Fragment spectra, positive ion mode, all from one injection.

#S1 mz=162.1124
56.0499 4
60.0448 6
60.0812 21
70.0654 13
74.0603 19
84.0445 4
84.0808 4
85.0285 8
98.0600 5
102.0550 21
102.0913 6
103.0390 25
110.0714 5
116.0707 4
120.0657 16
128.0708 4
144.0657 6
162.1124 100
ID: Ion formula C7H16NO3+; adduct and structure open. (p = 1.00). It comes off at 0.3 min.
Chance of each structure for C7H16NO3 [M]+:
- Carnitine, C[N+](C)(C)CC(O)CC(=O)O (38%)
- other (62%)
Peaks:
- 56.0499: C3H6N+ (loss of C4H10O3)
- 60.0448: C2H6NO+ (loss of C5H10O2)
- 60.0812: C3H10N+ (loss of C4H6O3)
- 70.0654: C4H8N+ (loss of C3H8O3)
- 74.0603: C3H8NO+ (loss of C4H8O2)
- 84.0445: C4H6NO+ (loss of C3H10O2)
- 84.0808: C5H10N+ (loss of C2H6O3)
- 85.0285: C4H5O2+ (loss of C3H11NO)
- 98.0600: C5H8NO+ (loss of C2H8O2)
- 102.0550: C4H8NO2+ (loss of C3H8O)
- 102.0913: C5H12NO+ (loss of C2H4O2)
- 103.0390: C4H7O3+ (loss of C3H9N)
- 116.0707: C5H10NO2+ (loss of C2H6O)
- 120.0657: C4H10NO3+ (loss of C3H6)
- 128.0708: C6H10NO2+ (loss of CH6O)
- 162.1124: precursor

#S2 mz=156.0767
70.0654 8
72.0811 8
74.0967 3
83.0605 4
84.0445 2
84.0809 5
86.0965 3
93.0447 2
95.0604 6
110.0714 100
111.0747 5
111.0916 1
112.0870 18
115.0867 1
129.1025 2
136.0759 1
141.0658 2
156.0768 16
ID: C6H9N3O2, [M+H]+: histidine or an isomer (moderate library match). NC(Cc1c[nH]cn1)C(=O)O. Belongs to Organic acids and derivatives > Carboxylic acids and derivatives. It comes off at 0.3 min.
Peaks:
- 70.0654: C4H8N+ (loss of C2H2N2O2)
- 83.0605: C4H7N2+ (loss of C2H3NO2)
- 95.0604: C5H7N2+ (loss of CH3NO2)
- 110.0714: C5H8N3+ (loss of CH2O2)
- 112.0870: C5H10N3+ (loss of CO2)
- 156.0768: precursor

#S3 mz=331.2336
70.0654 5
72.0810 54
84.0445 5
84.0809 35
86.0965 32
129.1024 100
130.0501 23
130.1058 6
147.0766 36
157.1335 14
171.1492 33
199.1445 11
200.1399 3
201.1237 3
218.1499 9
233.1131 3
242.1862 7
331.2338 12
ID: Likely formula C15H30N4O4 ([M+H]+, ion C15H31N4O4+). (p = 0.98). It comes off at 0.4 min.
Peaks:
- 70.0654: C4H8N+
- 72.0810: C4H10N+
- 84.0445: C4H6NO+
- 84.0809: C5H10N+
- 86.0965: C5H12N+
- 129.1024: C6H13N2O+
- 130.0501: C5H8NO3+
- 147.0766: C5H11N2O3+ (loss of C10H20N2O)
- 157.1335: C8H17N2O+ (loss of C7H14N2O3)
- 171.1492: C9H19N2O+ (loss of C6H12N2O3)
- 199.1445: C10H19N2O2+ (loss of C5H12N2O2)
- 218.1499: C9H20N3O3+ (loss of C6H11NO)
- 242.1862: C12H24N3O2+ (loss of C3H7NO2)
- 331.2338: precursor

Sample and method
Species: Enterococcus faecalis
MS platform: Q Exactive
Preparation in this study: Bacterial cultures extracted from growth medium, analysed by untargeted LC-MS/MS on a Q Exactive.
This injection: time: 72 h; strain: G000007785 | Enterococcus faecalis V583; material: bacterial culture; treatment: no bile acids (control)
Project: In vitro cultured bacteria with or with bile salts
Keywords: Bile acids, Mono-culture
